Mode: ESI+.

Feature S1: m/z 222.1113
msms = [(58.065,29,"C3H8N+ loss of C9H8O3"),(59.073,3),(60.081,3,"C3H10N+ loss of C9H6O3"),(73.040,2),(90.976,2),(91.054,7,"C7H7+ loss of C5H9NO3"),(118.040,2),(119.048,31,"C8H7O+ loss of C4H9NO2"),(135.043,7,"C8H7O2+ loss of C4H9NO"),(163.038,17,"C9H7O3+ loss of C3H9N"),(163.074,7,"C10H11O2+ loss of C2H5NO"),(176.142,2),(176.979,2),(178.122,33,"C11H16NO+ loss of CO2"),(198.926,2),(199.996,2),(204.101,3,"C12H14NO2+ loss of H2O"),(204.137,23),(222.111,100,"C12H16NO3+ precursor")]
Annotation: Composition C12H16NO3+; not identified further. (p = 1.00). It comes off at 3.6 min.
Candidates for C12H16NO3 [M]+, with the chance of each: C[N+](C)(C)CC(=O)c1ccc(C(=O)O)cc1 (in silico), p=0.09; C[N+](C)(C)C(C(=O)O)C(=O)c1ccccc1 (in silico), p=0.07; something else, p=0.84

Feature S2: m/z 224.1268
msms = [(58.065,11,"C3H8N+ loss of C9H10O3"),(60.081,7,"C3H10N+ loss of C9H8O3"),(79.054,8,"C6H7+ loss of C6H11NO3"),(93.069,23,"C7H9+ loss of C5H9NO3"),(119.049,2,"C8H7O+ loss of C4H11NO2"),(121.064,19,"C8H9O+ loss of C4H9NO2"),(165.054,45,"C9H9O3+ loss of C3H9N"),(200.971,2),(224.127,100,"C12H18NO3+ precursor")]
Annotation: Composition C12H18NO3+; not identified further. (p = 1.00). It comes off at 3.6 min.

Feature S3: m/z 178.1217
msms = [(58.065,16,"C3H8N+ loss of C8H8O"),(59.073,2),(88.021,3),(91.054,7,"C7H7+ loss of C4H9NO"),(119.049,39,"C8H7O+ loss of C3H9N"),(178.122,100,"C11H16NO+ precursor")]
Annotation: Composition C11H16NO+; not identified further. (p = 1.00). It comes off at 3.6 min.

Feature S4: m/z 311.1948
msms = [(113.059,5,"C6H9O2+ loss of C10H18N2O2"),(130.086,4,"C6H12NO2+ loss of C10H15NO2"),(137.059,100,"C8H9O2+ loss of C8H18N2O2"),(142.086,16,"C7H12NO2+ loss of C9H15NO2"),(266.137,14,"C14H20NO4+ loss of C2H7N")]
Annotation: Likely formula C16H23NO4 ([M+NH4]+, ion C16H27N2O4+). (p = 0.72). It comes off at 3.7 min.

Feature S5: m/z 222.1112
msms = [(58.065,28,"C3H8N+ loss of C9H8O3"),(59.073,3),(60.081,3,"C3H10N+ loss of C9H6O3"),(90.976,2),(91.054,8,"C7H7+ loss of C5H9NO3"),(118.041,1),(119.049,32,"C8H7O+ loss of C4H9NO2"),(135.043,8,"C8H7O2+ loss of C4H9NO"),(163.038,18,"C9H7O3+ loss of C3H9N"),(163.074,7,"C10H11O2+ loss of C2H5NO"),(176.143,3),(176.980,2),(178.122,34,"C11H16NO+ loss of CO2"),(199.996,4),(204.102,3),(204.137,32),(222.111,100,"C12H16NO3+ precursor")]
Annotation: Composition C12H16NO3+; not identified further. (p = 1.00). It comes off at 3.7 min.
Candidates for C12H16NO3 [M]+, with the chance of each: C[N+](C)(C)CC(=O)c1ccc(C(=O)O)cc1 (in silico), p=0.09; C[N+](C)(C)C(C(=O)O)C(=O)c1ccccc1 (in silico), p=0.07; something else, p=0.84

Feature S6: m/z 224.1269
msms = [(58.065,9,"C3H8N+ loss of C9H10O3"),(60.081,6,"C3H10N+ loss of C9H8O3"),(79.054,7,"C6H7+ loss of C6H11NO3"),(93.069,24,"C7H9+ loss of C5H9NO3"),(119.048,2,"C8H7O+ loss of C4H11NO2"),(121.064,18,"C8H9O+ loss of C4H9NO2"),(165.054,41,"C9H9O3+ loss of C3H9N"),(200.971,2),(224.127,100,"C12H18NO3+ precursor")]
Annotation: Composition C12H18NO3+; not identified further. (p = 1.00). It comes off at 3.7 min.

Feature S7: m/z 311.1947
msms = [(113.059,5,"C6H9O2+ loss of C10H18N2O2"),(130.086,5,"C6H12NO2+ loss of C10H15NO2"),(137.059,100,"C8H9O2+ loss of C8H18N2O2"),(142.086,17,"C7H12NO2+ loss of C9H15NO2"),(266.137,15,"C14H20NO4+ loss of C2H7N")]
Annotation: Likely formula C16H23NO4 ([M+NH4]+, ion C16H27N2O4+). (p = 0.72). It comes off at 3.8 min.

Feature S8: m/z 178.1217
msms = [(58.065,17,"C3H8N+ loss of C8H8O"),(88.021,2),(91.054,7,"C7H7+ loss of C4H9NO"),(119.048,40,"C8H7O+ loss of C3H9N"),(178.122,100,"C11H16NO+ precursor")]
Annotation: Composition C11H16NO+; not identified further. (p = 1.00). It comes off at 3.8 min.

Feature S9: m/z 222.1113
msms = [(58.065,28,"C3H8N+ loss of C9H8O3"),(59.073,3),(60.081,4,"C3H10N+ loss of C9H6O3"),(90.976,2),(91.054,7,"C7H7+ loss of C5H9NO3"),(118.041,2),(119.049,30,"C8H7O+ loss of C4H9NO2"),(135.043,8,"C8H7O2+ loss of C4H9NO"),(163.038,18,"C9H7O3+ loss of C3H9N"),(163.074,9,"C10H11O2+ loss of C2H5NO"),(176.106,1,"C11H14NO+ loss of CH2O2"),(176.142,2),(176.980,2),(178.122,34,"C11H16NO+ loss of CO2"),(199.996,3),(204.101,4,"C12H14NO2+ loss of H2O"),(204.137,13),(222.111,100,"C12H16NO3+ precursor")]
Annotation: Composition C12H16NO3+; not identified further. (p = 1.00). It comes off at 3.8 min.
Candidates for C12H16NO3 [M]+, with the chance of each: C[N+](C)(C)CC(=O)c1ccc(C(=O)O)cc1 (in silico), p=0.09; C[N+](C)(C)C(C(=O)O)C(=O)c1ccccc1 (in silico), p=0.07; something else, p=0.84

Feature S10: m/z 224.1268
msms = [(58.065,9,"C3H8N+ loss of C9H10O3"),(60.081,5,"C3H10N+ loss of C9H8O3"),(72.027,5),(79.054,5,"C6H7+ loss of C6H11NO3"),(91.054,2,"C7H7+ loss of C5H11NO3"),(93.069,21,"C7H9+ loss of C5H9NO3"),(101.949,4),(113.963,2),(119.049,2,"C8H7O+ loss of C4H11NO2"),(119.960,2),(121.064,16,"C8H9O+ loss of C4H9NO2"),(137.972,2),(153.958,2),(155.974,11),(156.982,5),(159.968,3),(160.986,4),(165.054,37,"C9H9O3+ loss of C3H9N"),(165.090,2,"C10H13O2+ loss of C2H5NO"),(177.955,8),(182.901,7),(200.971,14),(206.116,4,"C12H16NO2+ loss of H2O"),(206.153,3),(207.100,2,"C12H15O3+ loss of NH3"),(214.970,2),(218.983,2),(224.127,100,"C12H18NO3+ precursor")]
Annotation: Composition C12H18NO3+; not identified further. (p = 1.00). It comes off at 3.8 min.

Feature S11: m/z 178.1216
msms = [(58.065,16,"C3H8N+ loss of C8H8O"),(59.073,2),(88.021,2),(91.054,6,"C7H7+ loss of C4H9NO"),(119.048,38,"C8H7O+ loss of C3H9N"),(123.020,3),(132.025,3),(178.122,100,"C11H16NO+ precursor")]
Annotation: Composition C11H16NO+; not identified further. Class: Benzene and substituted derivatives. (p = 1.00). It comes off at 3.9 min.
Candidates for C11H16NO [M]+, with the chance of each: (3-formylphenyl)methyl-trimethylazanium, C[N+](C)(C)Cc1cccc(C=O)c1, p=0.09; (2-formylphenyl)methyl-trimethylazanium, C[N+](C)(C)Cc1ccccc1C=O, p=0.09; trimethyl(phenacyl)azanium, C[N+](C)(C)CC(=O)c1ccccc1, p=0.09; (4-formylphenyl)methyl-trimethylazanium, C[N+](C)(C)Cc1ccc(C=O)cc1, p=0.04; something else, p=0.69

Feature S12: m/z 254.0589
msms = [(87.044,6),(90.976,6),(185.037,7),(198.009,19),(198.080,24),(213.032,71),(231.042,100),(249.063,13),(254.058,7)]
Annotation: No annotation. It comes off at 3.9 min.

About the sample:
Method: laboratory 30
Run type: pooled QC
Project: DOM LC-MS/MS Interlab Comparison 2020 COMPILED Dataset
